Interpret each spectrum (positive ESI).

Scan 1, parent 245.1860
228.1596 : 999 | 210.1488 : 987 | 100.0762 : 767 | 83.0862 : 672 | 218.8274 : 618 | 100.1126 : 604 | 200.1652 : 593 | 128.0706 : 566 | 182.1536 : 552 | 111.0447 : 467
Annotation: Composition C12H25N2O3+; not identified further. Confidence 0.99. RT 2.4 min.
Peak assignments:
  83.0862 C6H11+
  100.0762 C5H10NO+
  100.1126 C6H14N+
  111.0447 C6H7O2+
  128.0706 C6H10NO2+
  182.1536 C11H20NO+ loss of CH5NO2
  200.1652 C11H22NO2+ loss of CH3NO
  210.1488 C12H20NO2+ loss of H2O + NH3
  228.1596 C12H22NO3+ loss of NH3

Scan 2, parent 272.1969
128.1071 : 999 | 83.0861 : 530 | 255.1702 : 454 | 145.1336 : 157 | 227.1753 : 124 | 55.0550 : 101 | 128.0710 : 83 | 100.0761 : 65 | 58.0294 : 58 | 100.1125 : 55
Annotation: Composition C13H26N3O3+; not identified further. Class: Carboxylic acids and derivatives. Confidence 0.96. RT 2.4 min.
Peak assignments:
  55.0550 C4H7+
  58.0294 C2H4NO+
  83.0861 C6H11+
  100.0761 C5H10NO+
  100.1125 C6H14N+
  128.0710 C6H10NO2+
  128.1071 C7H14NO+
  145.1336 C7H17N2O+
  227.1753 C12H23N2O2+ loss of CH3NO
  255.1702 C13H23N2O3+ loss of NH3

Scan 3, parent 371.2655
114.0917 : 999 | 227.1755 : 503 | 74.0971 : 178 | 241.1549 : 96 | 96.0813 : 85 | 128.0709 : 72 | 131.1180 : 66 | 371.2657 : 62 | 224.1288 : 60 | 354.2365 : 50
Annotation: Ion C18H35N4O4+, likely [M+H]+ of C18H34N4O4; structure open. Confidence 0.95. RT 2.6 min.
Ranked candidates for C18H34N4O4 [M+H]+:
  NC(=O)CCCCCNC(=O)CCCCC(=O)NCCCCCC(N)=O (in silico) 0.07
  NC(=O)CCCCCNC(=O)CCCCCNC(=O)CCCCC(N)=O (in silico) 0.04
  not listed 0.89
Peak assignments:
  74.0971 C4H12N+
  96.0813 C6H10N+
  114.0917 C6H12NO+
  128.0709 C6H10NO2+
  131.1180 C6H15N2O+
  224.1288 C12H18NO3+
  227.1755 C12H23N2O2+
  241.1549 C12H21N2O3+
  371.2657 C18H35N4O4+ precursor

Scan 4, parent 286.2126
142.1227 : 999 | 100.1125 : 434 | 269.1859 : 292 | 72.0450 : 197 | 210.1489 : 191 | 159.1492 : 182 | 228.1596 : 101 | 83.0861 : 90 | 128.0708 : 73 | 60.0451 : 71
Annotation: Composition C14H28N3O3+; not identified further. Confidence 0.98. RT 2.6 min.
Peak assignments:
  60.0451 C2H6NO+
  72.0450 C3H6NO+
  83.0861 C6H11+
  100.1125 C6H14N+
  128.0708 C6H10NO2+
  142.1227 C8H16NO+
  159.1492 C8H19N2O+
  210.1489 C12H20NO2+ loss of C2H8N2O
  228.1596 C12H22NO3+ loss of C2H6N2
  269.1859 C14H25N2O3+ loss of NH3

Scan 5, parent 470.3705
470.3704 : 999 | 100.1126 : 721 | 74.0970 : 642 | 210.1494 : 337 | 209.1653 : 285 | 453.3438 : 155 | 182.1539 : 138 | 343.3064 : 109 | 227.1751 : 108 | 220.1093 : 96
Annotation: Ion C24H48N5O4+, likely [M+H]+ of C24H47N5O4; structure open. Class: Carboxylic acids and derivatives. Confidence 0.87. RT 2.6 min.
Peak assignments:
  74.0970 C4H12N+
  100.1126 C6H14N+
  182.1539 C11H20NO+
  209.1653 C12H21N2O+
  210.1494 C12H20NO2+
  220.1093 C11H14N3O2+
  453.3438 C24H45N4O4+ loss of NH3
  470.3704 C24H48N5O4+ precursor

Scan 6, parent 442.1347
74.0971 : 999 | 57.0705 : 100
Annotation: Formula only (level 4): C19H14F3N9O, [M+H]+. RT 2.5 min.
Peak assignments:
  57.0705 C4H9+

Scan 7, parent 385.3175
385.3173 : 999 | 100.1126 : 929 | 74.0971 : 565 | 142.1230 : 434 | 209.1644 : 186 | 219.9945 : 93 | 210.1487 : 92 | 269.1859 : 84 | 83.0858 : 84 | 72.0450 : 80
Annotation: Ion C20H41N4O3+, likely [M+H]+ of C20H40N4O3; structure open. Confidence 0.92. RT 2.4 min.
Peak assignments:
  72.0450 C3H6NO+
  74.0971 C4H12N+
  83.0858 C6H11+
  100.1126 C6H14N+
  142.1230 C8H16NO+
  210.1487 C12H20NO2+
  269.1859 C14H25N2O3+
  385.3173 C20H41N4O3+ precursor

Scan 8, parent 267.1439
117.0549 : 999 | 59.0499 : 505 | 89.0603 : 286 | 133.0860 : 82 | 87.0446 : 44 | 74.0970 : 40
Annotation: Ion C11H23O7+, likely [M+H]+ of C11H22O7; structure open. Class: Carboxylic acids and derivatives. Confidence 0.96. RT 2.6 min.
Ranked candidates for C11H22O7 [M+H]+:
  COC(=O)COCCOCCOCCOCCO 0.22
  not listed 0.78
Peak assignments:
  59.0499 C3H7O+
  87.0446 C4H7O2+
  89.0603 C4H9O2+
  117.0549 C5H9O3+
  133.0860 C6H13O3+

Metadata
Source given for the study: environmental samples
Acquired on: Q Exactive
Study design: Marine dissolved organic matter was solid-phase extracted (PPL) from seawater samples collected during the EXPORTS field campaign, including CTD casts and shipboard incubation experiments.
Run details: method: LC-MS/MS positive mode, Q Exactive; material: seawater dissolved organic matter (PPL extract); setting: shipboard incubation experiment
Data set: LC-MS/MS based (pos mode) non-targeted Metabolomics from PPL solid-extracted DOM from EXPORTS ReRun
Keywords: dom, EXPORTS, Marine Metabolomics
